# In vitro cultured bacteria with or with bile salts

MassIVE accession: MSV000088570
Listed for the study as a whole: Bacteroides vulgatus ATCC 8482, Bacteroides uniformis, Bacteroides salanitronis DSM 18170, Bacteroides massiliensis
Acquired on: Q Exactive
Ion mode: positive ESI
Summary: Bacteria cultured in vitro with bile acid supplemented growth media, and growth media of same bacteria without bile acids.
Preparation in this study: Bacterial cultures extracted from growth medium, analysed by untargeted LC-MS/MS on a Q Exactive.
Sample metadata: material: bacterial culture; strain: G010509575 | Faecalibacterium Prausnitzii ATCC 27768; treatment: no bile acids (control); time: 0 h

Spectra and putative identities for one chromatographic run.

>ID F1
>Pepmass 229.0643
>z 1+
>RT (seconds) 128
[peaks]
229.0641;100 = C9H13N2O3S+ precursor
212.0378;93 = C9H10NO3S+ (NH3 lost)
181.0974;25 = C9H13N2O2+ (OS lost)
186.0587;16 = C8H12NO2S+ (HNCO lost)
70.0654;16 = C4H8N+
125.0712;13 = C6H9N2O+
213.0414;9
86.0965;8
82.0653;8 = C5H8N+
158.0965;6
ID: The ion is C9H13N2O3S+. Class: Carboxylic acids and derivatives.

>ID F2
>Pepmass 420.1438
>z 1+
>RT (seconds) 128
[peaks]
146.0273;100 = C5H8NO2S+
245.0955;49 = C10H17N2O3S+
70.0655;34 = C4H8N+
72.0811;27 = C4H10N+
86.0965;20 = C5H12N+
273.0904;13 = C11H17N2O4S+
148.0607;9 = C5H10NO4+
84.0809;7 = C5H10N+
157.1336;6 = C8H17N2O+
129.1025;6 = C6H13N2O+
ID: Ion C16H26N3O8S+, likely [M+H]+ of C16H25N3O8S; structure open. Class: Carboxylic acids and derivatives.

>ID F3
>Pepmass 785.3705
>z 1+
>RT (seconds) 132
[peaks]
70.0654;100 = C4H8N+
324.1548;15 = C15H22N3O5+
86.0966;13 = C5H12N+
227.1031;11 = C10H15N2O4+
199.1087;11 = C9H15N2O3+
195.1137;11 = C10H15N2O2+
84.0446;10 = C4H6NO+
84.0811;9 = C5H10N+
215.1393;9 = C10H19N2O3+
126.0554;8 = C6H8NO2+
ID: Ion C33H53N8O14+, likely [M+H]+ of C33H52N8O14; structure open. Class: Polypeptides.
Chance of each structure for C33H52N8O14 [M+H]+: CC(C)CC(NC(=O)C(CCC(=O)O)NC(=O)C1CCCN1C(=O)C1CCCN1C(=O)C(CO)NC(=O)C(N)CCC(=O)O)C(=O)NC(CC(N)=O)C(=O)O (in silico): 10% | CCC(C)C(NC(=O)C(CCC(=O)O)NC(=O)C1CCCN1C(=O)C1CCCN1C(=O)C(CO)NC(=O)C(N)CCC(=O)O)C(=O)NC(CC(N)=O)C(=O)O (in silico): 4% | not listed: 86%

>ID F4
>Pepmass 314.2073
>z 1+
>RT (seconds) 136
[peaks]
86.0965;100 = C5H12N+
70.0654;92 = C4H8N+
201.1238;75 = C9H17N2O3+
72.0811;36 = C4H10N+
155.1181;33 = C8H15N2O+
84.0809;30 = C5H10N+
197.1289;25 = C10H17N2O2+
129.1025;22 = C6H13N2O+
169.1337;19 = C9H17N2O+
110.0714;19 = C5H8N3+
ID: The ion is C15H28N3O4+. This ion alone may not settle the call.

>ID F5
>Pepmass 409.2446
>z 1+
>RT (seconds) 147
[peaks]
139.1233;100 = C8H15N2+
195.1132;82 = C10H15N2O2+
215.1390;81 = C10H19N2O3+
70.0654;66 = C4H8N+
167.1180;53 = C9H15N2O+
153.1024;25 = C8H13N2O+
83.0605;25 = C4H7N2+
86.0965;24 = C5H12N+
197.1288;24 = C10H17N2O2+
169.1336;21 = C9H17N2O+
ID: Ion C20H33N4O5+, likely [M+H]+ of C20H32N4O5; structure open.
Chance of each structure for C20H32N4O5 [M+H]+: CC(C)C(NC(=O)C1CCCN1C(=O)C1CCCN1C(=O)C1CCCN1)C(=O)O (in silico): 8% | CC(C)C(NC(=O)C1CCCN1C(=O)C1CCCN1)C(=O)N1CCCC1C(=O)O (in silico): 5% | not listed: 87%

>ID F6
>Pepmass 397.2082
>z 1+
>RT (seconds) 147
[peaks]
70.0654;100 = C4H8N+
229.1546;23 = C11H21N2O3+
183.1495;14 = C10H19N2O+
266.1134;11 = C12H16N3O4+
351.2025;11 = C17H27N4O4+ (CH2O2 lost)
71.0687;4
230.1581;3
86.0965;3
183.0767;3
169.0608;2
ID: Ion C18H29N4O6+, likely [M+H]+ of C18H28N4O6; structure open. Class: Polypeptides.
Chance of each structure for C18H28N4O6 [M+H]+: CCC(C)C(NC(=O)C1CCCN1C(=O)CNC(=O)C1CCC(=O)N1)C(=O)O (in silico): 11% | CC(C)CC(NC(=O)C1CCCN1C(=O)CNC(=O)C1CCC(=O)N1)C(=O)O (in silico): 3% | not listed: 86%

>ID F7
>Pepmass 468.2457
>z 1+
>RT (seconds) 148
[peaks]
70.0654;100 = C4H8N+
187.1081;30 = C8H15N2O3+
86.0965;29 = C5H12N+
127.0868;20 = C6H11N2O+
155.0816;20 = C7H11N2O2+
129.1025;19 = C6H13N2O+
72.0810;18 = C4H10N+
229.1548;18 = C11H21N2O3+
244.1291;17 = C10H18N3O4+
84.0809;14 = C5H10N+
ID: The ion is C21H34N5O7+. Class: Polypeptides.

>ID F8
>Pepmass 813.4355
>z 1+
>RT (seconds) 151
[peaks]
70.0654;100 = C4H8N+
183.1495;67 = C10H19N2O+
217.1182;50 = C9H17N2O4+
211.1443;34 = C11H19N2O2+
72.0810;32 = C4H10N+
312.1917;31 = C15H26N3O4+
318.1658;15 = C13H24N3O6+
86.0965;14 = C5H12N+
244.1290;14 = C10H18N3O4+
187.0717;11 = C7H11N2O4+
ID: Ion C36H61N8O13+, likely [M+H]+ of C36H60N8O13; structure open. Class: Polypeptides.

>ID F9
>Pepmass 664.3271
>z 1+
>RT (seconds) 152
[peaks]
70.0654;100 = C4H8N+
86.0965;55 = C5H12N+
129.1026;28 = C6H13N2O+
72.0810;21 = C4H10N+
84.0809;18 = C5H10N+
84.0446;17 = C4H6NO+
110.0714;15 = C5H8N3+
183.1497;14 = C10H19N2O+
120.0810;11 = C8H10N+
116.0709;10 = C5H10NO2+
ID: Ion C28H47N7NaO10+, likely [M+Na]+ of C28H47N7O10; structure open. This ion alone may not settle the call.

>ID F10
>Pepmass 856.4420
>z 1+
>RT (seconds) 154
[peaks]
70.0654;100 = C4H8N+
284.1240;67 = C12H18N3O5+
155.0816;57 = C7H11N2O2+
86.0965;22 = C5H12N+
186.1239;22 = C8H16N3O2+
72.0810;21 = C4H10N+
397.2081;18
127.0868;17 = C6H11N2O+
230.1134;15 = C9H16N3O4+
229.1544;11 = C11H21N2O3+
ID: The ion is C37H62N9O14+. Class: Carboxylic acids and derivatives.

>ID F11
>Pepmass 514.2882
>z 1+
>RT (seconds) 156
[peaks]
229.1546;100 = C11H21N2O3+
70.0654;66 = C4H8N+
72.0810;25 = C4H10N+
230.1582;12
159.0763;7 = C6H11N2O3+
187.0715;7 = C7H11N2O4+
183.1494;4
86.0965;4
241.1181;3
71.0687;3
ID: The ion is C23H40N5O8+.

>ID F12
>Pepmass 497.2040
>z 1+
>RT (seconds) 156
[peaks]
70.0654;100 = C4H8N+
497.2039;54 = C20H34N4NaO7S+ precursor
269.0930;49
382.1769;44 = C16H29N3NaO4S+
86.0964;41 = C5H12N+
384.1201;41 = C14H23N3NaO6S+
84.0809;23 = C5H10N+
129.1024;21 = C6H13N2O+
72.0810;19 = C4H10N+
287.0670;18 = C9H16N2NaO5S+
ID: Ion C20H34N4NaO7S+, likely [M+Na]+ of C20H34N4O7S; structure open.

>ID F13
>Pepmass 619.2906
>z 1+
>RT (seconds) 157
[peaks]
341.1819;100 = C15H25N4O5+
244.1292;78 = C10H18N3O4+
70.0654;76 = C4H8N+
147.0766;32 = C5H11N2O3+
342.1853;17
251.1212;15 = C13H19N2OS+
130.0502;11 = C5H8NO3+
126.0552;9 = C6H8NO2+
98.0601;8 = C5H8NO+
245.1328;8
ID: Ion C29H43N6O7S+, likely [M+H]+ of C29H42N6O7S; structure open. Class: Polypeptides.
Chance of each structure for C29H42N6O7S [M+H]+: CSCCC(N)C(=O)NC(Cc1ccccc1)C(=O)N1CCCC1C(=O)N1CCCC1C(=O)NC(CCC(N)=O)C(=O)O (in silico): 23% | not listed: 77%

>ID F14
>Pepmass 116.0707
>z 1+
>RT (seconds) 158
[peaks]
70.0654;100 = C4H8N+ (CH2O2 lost)
116.0707;29 = C5H10NO2+ precursor
72.0810;14 = C4H10N+ (CO2 lost)
71.0688;5
100.1121;3
98.0965;2
59.0734;2
55.0547;2
58.0656;1
ID: The ion is C5H10NO2+. Class: Carboxylic acids and derivatives. Possibly formed in the source.

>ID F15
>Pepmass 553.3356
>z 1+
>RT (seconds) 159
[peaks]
70.0654;100 = C4H8N+
229.1547;45 = C11H21N2O3+
86.0965;20 = C5H12N+
245.1132;18 = C10H17N2O5+
212.1031;18 = C9H14N3O3+
87.0554;15 = C3H7N2O+
230.1134;12 = C9H16N3O4+
183.1496;11 = C10H19N2O+
211.1443;8 = C11H19N2O2+
72.0811;8 = C4H10N+
ID: Ion C26H45N6O7+, likely [M+H]+ of C26H44N6O7; structure open.

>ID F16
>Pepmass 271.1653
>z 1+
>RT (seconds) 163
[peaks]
112.0758;100 = C6H10NO+
140.0709;56 = C7H10NO2+
70.0654;52 = C4H8N+
116.0707;13 = C5H10NO2+
86.0965;9 = C5H12N+
113.0791;7
128.1072;5 = C7H14NO+
141.0743;4
129.1024;3
71.0687;3
ID: Ion C13H23N2O4+, likely [M+H]+ of C13H22N2O4; structure open. Class: Carboxylic acids and derivatives.

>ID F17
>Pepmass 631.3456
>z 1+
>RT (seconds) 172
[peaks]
70.0655;100 = C4H8N+
183.1496;57 = C10H19N2O+
127.0869;31 = C6H11N2O+
211.1444;28 = C11H19N2O2+
330.2023;26 = C15H28N3O5+
86.0965;26 = C5H12N+
155.0817;23 = C7H11N2O2+
116.0708;16 = C5H10NO2+
120.0810;13 = C8H10N+
72.0811;5 = C4H10N+
ID: The ion is C31H47N6O8+. Class: Polypeptides.

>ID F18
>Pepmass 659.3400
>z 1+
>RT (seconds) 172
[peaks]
70.0654;100 = C4H8N+
141.1026;36 = C7H13N2O+
120.0810;33 = C8H10N+
227.1026;28 = C10H15N2O4+
344.1816;26 = C15H26N3O6+
199.1082;24 = C9H15N2O3+
169.0973;24 = C8H13N2O2+
229.1183;13 = C10H17N2O4+
217.1335;7 = C13H17N2O+
245.1133;5 = C10H17N2O5+
ID: The ion is C32H47N6O9+. Class: Carboxylic acids and derivatives.

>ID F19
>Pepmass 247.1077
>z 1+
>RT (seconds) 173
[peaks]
188.0709;100 = C11H10NO2+ from *C(Cc1c[nH]c2ccccc12)C(=O)O
159.0917;96 = C10H11N2+ tryptophan immonium
201.1027;70 = C12H13N2O+ (CH2O2 lost)
130.0655;43 = C9H8N+ indolylmethyl (quinolinium)
146.0603;25 = C9H8NO+
205.0974;22 = C11H13N2O2+ (C2H2O lost)
187.0871;17 = C11H11N2O+ (C2H4O2 lost)
197.1287;13
198.1324;13
170.0602;12 = C11H8NO+ (C2H7NO2 lost)
ID: [M+H]+, C13H14N2O3, CC(=O)NC(Cc1c[nH]c2ccccc12)C(=O)O, N-Acetyltryptophan [level 2]. (Organic acids and derivatives > Carboxylic acids and derivatives)

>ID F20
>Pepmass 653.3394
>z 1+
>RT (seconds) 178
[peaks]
229.1546;100 = C11H21N2O3+
70.0654;76 = C4H8N+
136.0761;21 = C8H10NO+
178.0865;20 = C10H12NO2+
277.1546;12 = C15H21N2O3+
230.1583;10
86.0965;10 = C5H12N+
72.0810;8 = C4H10N+
305.1494;8 = C16H21N2O4+
244.1293;6 = C10H18N3O4+
ID: Ion C31H49N4O11+, likely [M+H]+ of C31H48N4O11; structure open. Class: Carboxylic acids and derivatives.
Chance of each structure for C31H48N4O11 [M+H]+: CC(C)CC(NC(=O)C1CCCN1C(=O)C(NC(=O)C(Cc1ccc(O)cc1)NCC(=O)C(O)C(O)C(O)CO)C(C)C)C(=O)O (in silico): 13% | CCC(C)C(NC(=O)C1CCCN1C(=O)C(NC(=O)C(Cc1ccc(O)cc1)NCC(=O)C(O)C(O)C(O)CO)C(C)C)C(=O)O (in silico): 7% | not listed: 80%

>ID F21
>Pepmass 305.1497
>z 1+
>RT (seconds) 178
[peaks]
112.0758;100 = C6H10NO+
70.0654;54 = C4H8N+
140.0709;54 = C7H10NO2+
192.1022;19 = C11H14NO2+
86.0965;11 = C5H12N+
146.0964;9 = C10H12N+
113.0792;6
116.0708;6 = C5H10NO2+
120.0810;4 = C8H10N+
141.0744;4
ID: Ion C16H21N2O4+, likely [M+H]+ of C16H20N2O4; structure open. Class: Carboxylic acids and derivatives.
Chance of each structure for C16H20N2O4 [M+H]+: CC(=O)N1CCCC1C(=O)NC(Cc1ccccc1)C(=O)O: 19% | CC(=O)NC(Cc1ccccc1)C(=O)N1CCCC1C(=O)O: 5% | not listed: 76%

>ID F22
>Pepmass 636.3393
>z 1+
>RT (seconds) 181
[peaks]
70.0654;100 = C4H8N+
233.1285;76 = C13H17N2O2+
261.1234;52 = C14H17N2O3+
120.0810;24 = C8H10N+
116.0708;19 = C5H10NO2+
136.0761;15 = C8H10NO+
376.1867;14 = C19H26N3O5+
86.0966;14 = C5H12N+
233.1649;13 = C14H21N2O+
234.1322;10
ID: Ion C34H46N5O7+, likely [M+H]+ of C34H45N5O7; structure open.
Chance of each structure for C34H45N5O7 [M+H]+: CCC(C)C(NC(=O)C(N)Cc1ccccc1)C(=O)N1CCCC1C(=O)NC(Cc1ccc(O)cc1)C(=O)N1CCCC1C(=O)O (in silico): 7% | CC(C)CC(NC(=O)C(N)Cc1ccccc1)C(=O)N1CCCC1C(=O)NC(Cc1ccc(O)cc1)C(=O)N1CCCC1C(=O)O (in silico): 3% | not listed: 90%

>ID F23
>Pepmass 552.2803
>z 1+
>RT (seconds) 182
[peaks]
439.1951;100 = C21H28N4NaO5+
552.2806;92 = C27H39N5NaO6+ precursor
342.1424;68 = C16H21N3NaO4+
296.1369;36 = C15H19N3NaO2+
70.0654;32 = C4H8N+
440.1987;20
195.0745;15 = C7H12N2NaO3+
86.0965;10 = C5H12N+
324.1321;10 = C16H19N3NaO3+
343.1453;9
ID: Ion C27H39N5NaO6+, likely [M+Na]+ of C27H39N5O6; structure open.
Chance of each structure for C27H39N5O6 [M+Na]+: CCC(C)C(NC(=O)C1CCCN1C(=O)C(Cc1ccccc1)NC(=O)CNC(=O)C1CCCN1)C(=O)O (in silico): 7% | CCC(C)C(NC(=O)C1CCCN1C(=O)C(Cc1ccccc1)NC(=O)C1CCCN1C(=O)CN)C(=O)O: 4% | CC(C)CC(NC(=O)C1CCCN1C(=O)C(Cc1ccccc1)NC(=O)CNC(=O)C1CCCN1)C(=O)O (in silico): 3% | not listed: 86%

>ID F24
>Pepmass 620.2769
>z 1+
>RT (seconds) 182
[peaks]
70.0654;100 = C4H8N+
217.1336;54 = C13H17N2O+
245.1284;33 = C14H17N2O2+
116.0708;20 = C5H10NO2+
86.0966;10 = C5H12N+
120.0810;10 = C8H10N+
185.0924;9 = C8H13N2O3+
229.1546;8 = C11H21N2O3+
360.1913;8
233.0957;7
ID: Ion C29H42N5O8S+, likely [M+H]+ of C29H41N5O8S; structure open. Class: Polypeptides.
Chance of each structure for C29H41N5O8S [M+H]+: CSCCC(NC(=O)C(N)CCC(=O)O)C(=O)N1CCCC1C(=O)NC(Cc1ccccc1)C(=O)N1CCCC1C(=O)O (in silico): 23% | not listed: 77%

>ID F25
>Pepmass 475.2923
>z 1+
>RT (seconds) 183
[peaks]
70.0654;100 = C4H8N+
86.0965;37 = C5H12N+
229.1546;26 = C11H21N2O3+
183.1494;20 = C10H19N2O+
120.0810;19 = C8H10N+
211.1444;12 = C11H19N2O2+
197.1287;12 = C10H17N2O2+
169.1338;11 = C9H17N2O+
72.0810;10 = C4H10N+
263.1389;8 = C14H19N2O3+
ID: Ion C25H39N4O5+, likely [M+H]+ of C25H38N4O5; structure open. Class: Polypeptides.
Chance of each structure for C25H38N4O5 [M+H]+: CCC(C)C(NC(=O)C1CCCN1C(=O)C(Cc1ccccc1)NC(=O)C(N)C(C)C)C(=O)O (in silico): 13% | CC(C)CC(NC(=O)C1CCCN1C(=O)C(Cc1ccccc1)NC(=O)C(N)C(C)C)C(=O)O (in silico): 5% | not listed: 82%

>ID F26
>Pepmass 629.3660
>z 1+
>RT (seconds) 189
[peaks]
70.0654;100 = C4H8N+
183.1496;86 = C10H19N2O+
127.0868;41 = C6H11N2O+
328.2231;36 = C16H30N3O4+
211.1444;36 = C11H19N2O2+
155.0816;29 = C7H11N2O2+
86.0965;20 = C5H12N+
120.0810;18 = C8H10N+
184.1529;7
329.2269;7
ID: The ion is C32H49N6O7+. Class: Polypeptides.

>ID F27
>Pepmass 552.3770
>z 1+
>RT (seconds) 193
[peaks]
70.0654;100 = C4H8N+
229.1547;79 = C11H21N2O3+
86.0965;34 = C5H12N+
211.1444;32 = C11H19N2O2+
183.1496;30 = C10H19N2O+
230.1585;9
324.2285;7 = C17H30N3O3+
71.0688;4
342.2390;4
212.1483;3
ID: Ion C28H50N5O6+, likely [M+H]+ of C28H49N5O6; structure open. Class: Carboxylic acids and derivatives.
Chance of each structure for C28H49N5O6 [M+H]+: CC(C)CC(N)C(=O)N1CCCC1C(=O)NC(CC(C)C)C(=O)N1CCCC1C(=O)NC(CC(C)C)C(=O)O: 23% | CCC(C)C(N)C(=O)N1CCCC1C(=O)NC(C(=O)N1CCCC1C(=O)NC(C(=O)O)C(C)CC)C(C)CC (in silico): 8% | not listed: 69%

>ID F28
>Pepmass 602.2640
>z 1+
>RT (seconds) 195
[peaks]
70.0654;100 = C4H8N+
217.1335;50 = C13H17N2O+
116.0707;25 = C5H10NO2+
245.1283;17 = C14H17N2O2+
340.1325;9 = C15H22N3O4S+
167.0816;7 = C8H11N2O2+
218.1372;7
360.1917;5
71.0687;4
120.0809;3
ID: Ion C29H40N5O7S+, likely [M+H]+ of C29H39N5O7S; structure open. Class: Polypeptides.
Chance of each structure for C29H39N5O7S [M+H]+: CSCCC(NC(=O)C1CCC(=O)N1)C(=O)N1CCCC1C(=O)NC(Cc1ccccc1)C(=O)N1CCCC1C(=O)O (in silico): 21% | not listed: 79%

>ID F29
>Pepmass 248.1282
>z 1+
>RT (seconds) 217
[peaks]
248.1280;100 = C14H18NO3+ precursor
202.1230;82 = C13H16NO+ (CH2O2 lost)
160.1120;62 = C11H14N+ (C3H4O3 lost)
120.0810;48 = C8H10N+
124.0871;39
206.1175;33 = C12H16NO2+ (C2H2O lost)
144.0808;24 = C10H10N+
166.0865;20 = C9H12NO2+ (C5H6O lost)
91.8908;16
131.0493;15 = C9H7O+
ID: Ion C14H18NO3+, likely [M+H]+ of C14H17NO3; structure open. Class: Carboxylic acids and derivatives.
Chance of each structure for C14H17NO3 [M+H]+: 2-(4-oxopent-2-en-2-ylamino)-3-phenylpropanoic acid, CC(=O)C=C(C)NC(Cc1ccccc1)C(=O)O: 44% | not listed: 56%
